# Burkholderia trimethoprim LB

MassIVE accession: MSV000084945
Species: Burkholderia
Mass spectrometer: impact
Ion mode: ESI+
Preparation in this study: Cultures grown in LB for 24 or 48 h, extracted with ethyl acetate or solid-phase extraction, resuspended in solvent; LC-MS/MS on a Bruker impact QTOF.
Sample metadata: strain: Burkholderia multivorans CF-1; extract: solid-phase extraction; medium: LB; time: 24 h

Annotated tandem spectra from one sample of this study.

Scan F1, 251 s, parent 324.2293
{70.0652, 12}[C4H8N+]  {84.0803, 2}[C5H10N+]  {86.0968, 8}[C5H12N+]  {97.0755, 3}[C5H9N2+]  {98.0962, 3}[C6H12N+]  {109.0768, 6}[C6H9N2+]  {116.0717, 3}[C5H10NO2+]  {137.0714, 16}[C7H9N2O+]  {138.1271, 3}[C9H16N+]  {153.1388, 7}[C9H17N2+]  {165.1385, 18}[C10H17N2+]  {166.1431, 3}  {167.1544, 16}[C10H19N2+]  {168.1584, 3}  {181.1336, 7}[C10H17N2O+]  {184.1332, 2}[C10H18NO2+]  {194.1420, 4}[C11H18N2O+•]  {195.0607, 2}  {211.1448, 10}[C11H19N2O2+]  {229.1550, 5}[C11H21N2O3+]  {278.2223, 6}  {324.2280, 100}[precursor]
ID: The ion is C17H30N3O3+. Likely class: Carboxylic acids and derivatives. Confidence 0.96.

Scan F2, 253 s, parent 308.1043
{70.0652, 10}  {84.0805, 3}  {86.0974, 3}  {116.0707, 13}  {120.0802, 4}  {215.1381, 2}  {217.0752, 4}  {219.0915, 20}[C15H11N2+]  {220.0972, 7}  {221.1037, 4}  {247.0879, 14}[C16H11N2O+]  {249.0901, 8}[C15H11N3O+•]  {262.0978, 30}[C16H12N3O+]  {263.1020, 5}  {264.1132, 15}[C16H14N3O+]  {265.1186, 5}  {290.0938, 9}[C17H12N3O2+]  {308.1035, 100}[precursor]
ID: C17H14N3O3+; most likely C17H13N3O3 as [M+H]+. No structure assigned. Confidence 0.72.

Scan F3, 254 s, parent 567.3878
{70.0655, 32}[C4H8N+]  {84.0812, 12}[C5H10N+]  {86.0970, 8}[C5H12N+]  {116.0725, 6}  {126.0554, 12}[C6H8NO2+]  {129.1022, 14}[C6H13N2O+]  {183.1502, 7}[C10H19N2O+]  {213.1242, 22}[C10H17N2O3+]  {229.1551, 100}[C11H21N2O3+]  {230.1592, 15}  {244.1297, 5}[C10H18N3O4+]  {307.1765, 6}[C15H23N4O3+]  {326.2079, 58}[C16H28N3O4+]  {327.2104, 13}  {567.3852, 77}[precursor]
ID: C28H51N6O6+; most likely C28H50N6O6 as [M+H]+. No structure assigned. Likely class: Polypeptides. Confidence 0.97.

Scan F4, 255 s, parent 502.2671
{70.0654, 13}[C4H8N+]  {84.0817, 23}[C5H10N+]  {116.0711, 45}[C5H10NO2+]  {120.0813, 45}[C8H10N+]  {121.0848, 5}  {129.1028, 100}[C6H13N2O+]  {130.1068, 7}  {139.0865, 8}[C7H11N2O+]  {186.1277, 5}[C13H16N+]  {222.1250, 15}[C11H16N3O2+]  {240.1359, 28}[C13H20O4+•]  {241.1368, 6}  {258.1624, 4}  {263.1401, 23}[C14H19N2O3+]  {304.1676, 9}  {359.2093, 4}[C19H27N4O3+]  {369.1917, 8}  {387.2035, 30}[C20H27N4O4+]  {388.2051, 5}  {502.2661, 79}[precursor]
ID: C25H36N5O6+; most likely C25H35N5O6 as [M+H]+. No structure assigned. Confidence 0.95.
Structure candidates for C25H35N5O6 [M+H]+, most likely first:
NCCCCC(NC(=O)C1CCC(=O)N1)C(=O)NC(Cc1ccccc1)C(=O)N1CCCC1C(=O)O (in silico), p=20%
not listed, p=80%

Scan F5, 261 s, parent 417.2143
{70.0652, 41}[C4H8N+]  {116.0709, 19}[C5H10NO2+]  {120.0811, 26}[C8H10N+]  {127.0869, 100}[C6H11N2O+]  {128.0899, 7}  {155.0817, 67}[C7H11N2O2+]  {156.0852, 5}  {263.1393, 12}[C14H19N2O3+]  {274.1554, 12}[C15H20N3O2+]  {302.1501, 67}[C16H20N3O3+]  {303.1540, 11}  {417.2134, 40}[precursor]
ID: C21H29N4O5+; most likely C21H28N4O5 as [M+H]+. No structure assigned. Likely class: Polypeptides. Confidence 0.99.
Structure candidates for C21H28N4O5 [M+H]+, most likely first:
NCC(=O)N1CCCC1C(=O)NC(Cc1ccccc1)C(=O)N1CCCC1C(=O)O (in silico), p=21%
not listed, p=79%

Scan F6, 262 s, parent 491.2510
{70.0653, 29}[C4H8N+]  {72.0809, 9}[C4H10N+]  {102.0553, 5}[C4H8NO2+]  {201.1237, 6}[C9H17N2O3+]  {229.1184, 6}[C10H17N2O4+]  {245.1286, 7}[C14H17N2O2+]  {263.1390, 100}[C14H19N2O3+]  {264.1421, 15}  {491.2489, 5}[precursor]
ID: The ion is C24H35N4O7+. Likely class: Carboxylic acids and derivatives. Confidence 1.00.

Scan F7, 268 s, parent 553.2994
{70.0656, 43}[C4H8N+]  {72.0807, 9}[C4H10N+]  {86.0968, 4}[C5H12N+]  {126.0551, 4}[C6H8NO2+]  {133.0610, 5}[C4H9N2O3+]  {197.1284, 5}[C10H17N2O2+]  {200.1394, 5}[C9H18N3O2+]  {213.0872, 9}[C9H13N2O4+]  {229.1550, 24}[C11H21N2O3+]  {230.1136, 100}[C9H16N3O4+]  {231.1177, 9}  {244.1666, 5}[C11H22N3O3+]  {245.1135, 24}[C10H17N2O5+]  {326.2076, 27}[C16H28N3O4+]  {327.2115, 5}  {553.2974, 7}[precursor]
ID: C25H41N6O8+; most likely C25H40N6O8 as [M+H]+. No structure assigned. Confidence 0.96.
Structure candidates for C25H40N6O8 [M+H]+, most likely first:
CCC(C)C(NC(=O)C1CCC(=O)N1)C(=O)NC(C(=O)N1CCCC1C(=O)NC(CC(N)=O)C(=O)O)C(C)C (in silico), p=16%
CC(C)CC(NC(=O)C1CCC(=O)N1)C(=O)NC(C(=O)N1CCCC1C(=O)NC(CC(N)=O)C(=O)O)C(C)C (in silico), p=3%
not listed, p=81%

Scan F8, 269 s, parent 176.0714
{92.0499, 2}[C6H6N+]  {103.0544, 20}[C8H7+]  {120.0439, 3}[C7H6NO+]  {130.0293, 5}  {130.0653, 33}[C9H8N+]  {131.0690, 2}  {140.0496, 4}[C10H6N+]  {158.0611, 9}[C10H8NO+]  {176.0706, 100}[precursor]
ID: C10H10NO2+; most likely C10H9NO2 as [M+H]+. No structure assigned. Likely class: Quinolines and derivatives. Confidence 1.00.
Structure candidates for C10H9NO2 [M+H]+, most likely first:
4-hydroxy-3-methyl-1H-quinolin-2-one, Cc1c(O)c2ccccc2[nH]c1=O, p=35%
7-hydroxy-8-methyl-1H-quinolin-2-one, Cc1c(O)ccc2ccc(=O)[nH]c12, p=3%
not listed, p=62%

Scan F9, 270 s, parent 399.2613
{70.0653, 50}[C4H8N+]  {86.0966, 23}[C5H12N+]  {116.0707, 16}[C5H10NO2+]  {127.0870, 40}[C6H11N2O+]  {155.0817, 17}[C7H11N2O2+]  {159.0930, 5}[C10H11N2+]  {213.1242, 6}[C10H17N2O3+]  {229.1548, 100}[C11H21N2O3+]  {230.1583, 14}  {268.1655, 6}[C13H22N3O3+]  {286.1765, 30}[C13H24N3O4+]  {287.1791, 4}  {399.2600, 33}[precursor]
ID: C19H35N4O5+; most likely C19H34N4O5 as [M+H]+. No structure assigned. Likely class: Polypeptides. Confidence 0.99.
Structure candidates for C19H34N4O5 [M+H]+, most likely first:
CC(C)CC(N)C(=O)NCC(=O)N1CCCC1C(=O)NC(CC(C)C)C(=O)O (in silico), p=4%
CCC(C)C(NC(=O)C1CCCN1C(=O)CNC(=O)C(N)CC(C)C)C(=O)O (in silico), p=3%
CCC(C)C(N)C(=O)NCC(=O)N1CCCC1C(=O)NC(CC(C)C)C(=O)O (in silico), p=3%
not listed, p=90%

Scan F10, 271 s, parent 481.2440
{70.0652, 17}[C4H8N+]  {86.0971, 2}[C5H12N+]  {98.0605, 3}[C5H8NO+]  {110.0720, 3}[C5H8N3+]  {116.0705, 3}[C5H10NO2+]  {127.0862, 2}[C6H11N2O+]  {138.0526, 8}[C5H9NNaO2+]  {140.0685, 2}[C5H11NNaO2+]  {169.1351, 5}  {188.0690, 3}[C9H11NNaO2+]  {197.1285, 9}[C10H17N2O2+]  {213.1233, 6}[C10H17N2O3+]  {217.0928, 2}  {219.1111, 6}[C10H16N2NaO2+]  {235.1057, 9}[C10H16N2NaO3+]  {237.1217, 25}[C10H18N2NaO3+]  {238.1228, 3}  {281.0468, 4}  {283.0432, 7}  {285.1229, 3}  {333.1894, 2}  {334.1739, 30}[C15H25N3NaO4+]  {335.1751, 5}  {380.0955, 5}  {382.1747, 4}[C19H25N3NaO4+]  {479.1623, 6}  {481.2423, 100}[precursor]
ID: C24H34N4NaO5+; most likely C24H34N4O5 as [M+Na]+. No structure assigned. Likely class: Polypeptides. Confidence 0.97.
Structure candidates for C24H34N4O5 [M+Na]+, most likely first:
CC(C)C(N)C(=O)N1CCCC1C(=O)N1CCCC1C(=O)NC(Cc1ccccc1)C(=O)O (in silico), p=22%
not listed, p=78%

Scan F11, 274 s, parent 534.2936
{70.0653, 30}[C4H8N+]  {86.0972, 12}[C5H12N+]  {116.0707, 16}[C5H10NO2+]  {181.0981, 10}[C9H13N2O2+]  {209.0921, 5}[C10H13N2O3+]  {213.1236, 100}[C10H17N2O3+]  {214.1270, 12}  {326.2086, 17}[C16H28N3O4+]  {534.2920, 16}[precursor]
ID: C26H40N5O7+; most likely C26H39N5O7 as [M+H]+. No structure assigned. Confidence 0.97.

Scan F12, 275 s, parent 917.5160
{70.0655, 6}[C4H8N+]  {169.1341, 23}[C9H17N2O+]  {197.1291, 41}[C10H17N2O2+]  {198.1323, 4}  {263.1400, 18}[C14H19N2O3+]  {360.1927, 57}[C19H26N3O4+]  {361.1960, 11}  {459.2611, 100}  {460.2643, 25}  {461.2733, 21}[C19H37N6O7+]  {481.2437, 31}[C25H37O9+]
ID: The ion is C48H69N8O10+. Likely class: Polypeptides. Confidence 0.98.

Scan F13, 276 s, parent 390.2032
{68.0500, 7}[C4H6N+]  {102.0918, 34}[C5H12NO+]  {120.0813, 31}[C8H10N+]  {166.0868, 7}[C9H12NO2+]  {187.1237, 8}[C12H15N2+]  {215.1186, 33}[C13H15N2O+]  {216.1214, 4}  {261.1241, 100}[C14H17N2O3+]  {262.1278, 15}  {390.2031, 16}[precursor]
ID: C20H28N3O5+; most likely C20H27N3O5 as [M+H]+. No structure assigned. Likely class: Carboxylic acids and derivatives. Confidence 0.94.
Structure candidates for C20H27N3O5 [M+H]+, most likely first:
CC(CO)CC(N)C(=O)N1C=CCC1C(=O)NC(Cc1ccccc1)C(=O)O (in silico), p=11%
not listed, p=89%

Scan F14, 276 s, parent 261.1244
{68.0499, 24}[C4H6N+]  {70.0653, 15}[C4H8N+]  {103.0541, 8}[C8H7+]  {120.0812, 100}[C8H10N+]  {121.0843, 9}  {166.0864, 12}[C9H12NO2+]  {170.0969, 4}[C12H12N+]  {187.1247, 12}  {215.1191, 79}[C13H15N2O+]  {216.1213, 12}  {261.1244, 74}[precursor]
ID: The ion is C14H17N2O3+. Likely class: Carboxylic acids and derivatives. Confidence 1.00.

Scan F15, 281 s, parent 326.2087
{70.0654, 64}[C4H8N+]  {71.0686, 3}  {86.0972, 5}[C5H12N+]  {98.0604, 8}[C5H8NO+]  {106.9994, 3}  {116.0709, 10}[C5H10NO2+]  {163.0878, 3}  {185.1656, 4}  {195.0617, 5}  {195.1139, 4}[C10H15N2O2+]  {213.1601, 4}  {229.1555, 51}[C11H21N2O3+]  {230.1589, 6}  {326.2081, 100}[precursor]
ID: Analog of diprotin A (CCC(C)C(N)C(=O)N1CCCC1C(=O)NC(C(=O)O)C(C)CC); mass difference -16.0313, -CH4. So [M+H]+ of C16H27N3O4. Treat the relationship as a lead only.

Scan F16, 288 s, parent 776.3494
{70.0652, 14}[C4H8N+]  {136.0764, 23}[C8H10NO+]  {159.0771, 28}[C6H11N2O3+]  {197.1284, 13}[C10H17N2O2+]  {203.1035, 100}  {204.1071, 11}  {225.1239, 15}[C11H17N2O3+]  {247.1122, 4}[C18H15O+]  {261.1248, 4}[C14H17N2O3+]  {294.1483, 6}  {326.2086, 4}  {340.1517, 13}  {360.1927, 4}[C19H26N3O4+]  {365.1831, 4}[C17H25N4O5+]  {366.1660, 12}[C17H24N3O6+]  {383.1955, 12}  {411.1885, 18}[C18H27N4O7+]  {412.1907, 4}  {574.2507, 34}  {575.2534, 11}  {776.3484, 35}[precursor]
ID: C35H50N7O13+; most likely C35H49N7O13 as [M+H]+. No structure assigned. Likely class: Polypeptides. Confidence 0.96.
Structure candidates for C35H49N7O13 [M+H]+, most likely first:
CC(C)CC(NC(=O)C1CCC(=O)N1)C(=O)NC(CC(=O)O)C(=O)NC(C)C(=O)NC(Cc1ccc(O)cc1)C(=O)N1CCCC1C(=O)NC(CO)C(=O)O (in silico), p=15%
not listed, p=85%

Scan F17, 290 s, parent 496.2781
{70.0653, 100}[C4H8N+]  {71.0684, 7}  {86.0968, 7}[C5H12N+]  {169.0610, 7}[C7H9N2O3+]  {183.0767, 13}[C8H11N2O3+]  {183.1497, 53}[C10H19N2O+]  {184.1528, 6}  {211.1443, 10}[C11H19N2O2+]  {266.1136, 24}[C12H16N3O4+]  {285.0403, 5}  {328.2229, 5}[C16H30N3O4+]  {351.2027, 75}[C17H27N4O4+]  {352.2059, 15}  {379.1976, 47}[C18H27N4O5+]  {380.2008, 9}  {382.0966, 5}  {450.2719, 4}[C22H36N5O5+]  {478.2661, 10}[C23H36N5O6+]  {494.1826, 4}  {496.2756, 29}[precursor]
ID: C23H38N5O7+; most likely C23H37N5O7 as [M+H]+. No structure assigned. Likely class: Polypeptides. Confidence 0.99.
Structure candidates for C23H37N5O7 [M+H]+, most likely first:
CCC(C)C(NC(=O)C1CCCN1C(=O)CNC(=O)C1CCC(=O)N1)C(=O)NC(C(=O)O)C(C)C (in silico), p=7%
CC(C)CC(NC(=O)C1CCCN1C(=O)CNC(=O)C1CCC(=O)N1)C(=O)NC(C(=O)O)C(C)C (in silico), p=5%
not listed, p=88%

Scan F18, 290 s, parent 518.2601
{70.0651, 10}[C4H8N+]  {116.0713, 3}[C5H10NO2+]  {209.0526, 3}[C4H9N4O6+]  {263.1393, 4}[C14H19N2O3+]  {306.1068, 61}[C12H17N3NaO5+]  {307.1087, 11}  {360.1921, 7}[C19H26N3O4+]  {373.1852, 13}[C17H26N4NaO4+]  {419.1903, 55}[C18H28N4NaO6+]  {420.1945, 10}  {518.2577, 100}[precursor]
ID: C23H37N5NaO7+; most likely C23H37N5O7 as [M+Na]+. No structure assigned. Likely class: Polypeptides. Confidence 0.95.
Structure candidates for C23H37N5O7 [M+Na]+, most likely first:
CCC(C)C(NC(=O)C1CCCN1C(=O)CNC(=O)C1CCC(=O)N1)C(=O)NC(C(=O)O)C(C)C (in silico), p=15%
CC(C)CC(NC(=O)C1CCCN1C(=O)CNC(=O)C1CCC(=O)N1)C(=O)NC(C(=O)O)C(C)C (in silico), p=7%
not listed, p=78%

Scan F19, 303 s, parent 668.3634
{70.0653, 29}[C4H8N+]  {167.0819, 13}[C8H11N2O2+]  {184.1086, 19}[C8H14N3O2+]  {195.0763, 10}[C9H11N2O3+]  {201.1239, 17}[C9H17N2O3+]  {212.1034, 61}[C9H14N3O3+]  {213.1059, 7}  {229.1182, 5}[C10H17N2O4+]  {229.1550, 100}[C11H21N2O3+]  {230.1579, 14}  {264.1348, 4}[C13H18N3O3+]  {309.1475, 10}  {326.1717, 7}[C15H24N3O5+]  {326.2065, 5}  {343.1986, 7}[C15H27N4O5+]  {440.2506, 59}  {441.2539, 16}  {668.3605, 51}[precursor]
ID: C30H50N7O10+; most likely C30H49N7O10 as [M+H]+. No structure assigned. Likely class: Peptidomimetics. Confidence 0.98.

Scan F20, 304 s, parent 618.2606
{70.0653, 34}[C4H8N+]  {116.0711, 13}[C5H10NO2+]  {120.0813, 6}[C8H10N+]  {167.0820, 25}[C8H11N2O2+]  {195.0774, 19}[C9H11N2O3+]  {217.1342, 100}[C13H17N2O+]  {218.1371, 13}  {245.1295, 15}[C14H17N2O2+]  {259.0753, 27}  {263.1397, 8}[C14H19N2O3+]  {264.1363, 5}  {360.1921, 33}  {361.1961, 7}  {475.2021, 12}[C23H31N4O5S+]  {503.1957, 44}[C24H31N4O6S+]  {504.1992, 11}  {505.2006, 4}  {618.2598, 32}[precursor]
ID: C29H40N5O8S+; most likely C29H39N5O8S as [M+H]+. No structure assigned. Likely class: Polypeptides. Confidence 0.98.
Structure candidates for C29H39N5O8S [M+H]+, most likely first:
CS(=O)CCC(NC(=O)C1CCC(=O)N1)C(=O)N1CCCC1C(=O)NC(Cc1ccccc1)C(=O)N1CCCC1C(=O)O (in silico), p=12%
not listed, p=88%

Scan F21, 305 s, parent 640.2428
{70.0650, 9}[C4H8N+]  {116.0703, 5}[C5H10NO2+]  {169.1339, 6}[C9H17N2O+]  {197.1296, 4}  {213.1209, 4}[C8H18N2NaO3+]  {217.1342, 5}[C13H17N2O+]  {229.1553, 5}[C11H21N2O3+]  {250.1557, 4}[C13H20N3O2+]  {263.1390, 4}[C14H19N2O3+]  {285.1236, 7}  {312.1932, 4}  {326.2079, 9}[C16H28N3O4+]  {332.1211, 6}[C11H18N5O7+]  {339.1314, 12}  {340.1321, 3}  {380.1591, 12}  {382.1750, 14}  {433.1861, 7}  {435.2019, 5}  {439.1960, 4}  {461.1797, 3}  {479.1906, 21}  {480.1946, 4}  {576.2446, 51}[C28H35N5NaO7+]  {577.2482, 16}  {640.2406, 100}[precursor]
ID: C29H39N5NaO8S+; most likely C29H39N5O8S as [M+Na]+. No structure assigned. Confidence 0.94.

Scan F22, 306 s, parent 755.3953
{70.0655, 33}[C4H8N+]  {86.0969, 23}[C5H12N+]  {115.0871, 20}[C5H11N2O+]  {167.0817, 9}[C8H11N2O2+]  {184.1091, 15}[C8H14N3O2+]  {195.0770, 7}[C9H11N2O3+]  {198.1253, 8}  {203.0668, 6}[C7H11N2O5+]  {212.1035, 54}[C9H14N3O3+]  {213.1063, 6}  {226.1194, 44}[C10H16N3O3+]  {227.1223, 7}  {229.1555, 100}[C11H21N2O3+]  {230.1579, 13}  {309.1483, 6}[C20H21O3+]  {316.1518, 5}  {326.1722, 5}  {343.1985, 7}[C15H27N4O5+]  {355.1623, 15}  {356.1656, 5}  {440.2512, 20}  {441.2538, 5}  {472.2410, 16}  {473.2447, 5}  {507.2558, 4}  {636.2979, 8}  {753.3777, 19}  {755.3926, 57}[precursor]
ID: C33H55N8O12+; most likely C33H54N8O12 as [M+H]+. No structure assigned. Confidence 0.91.
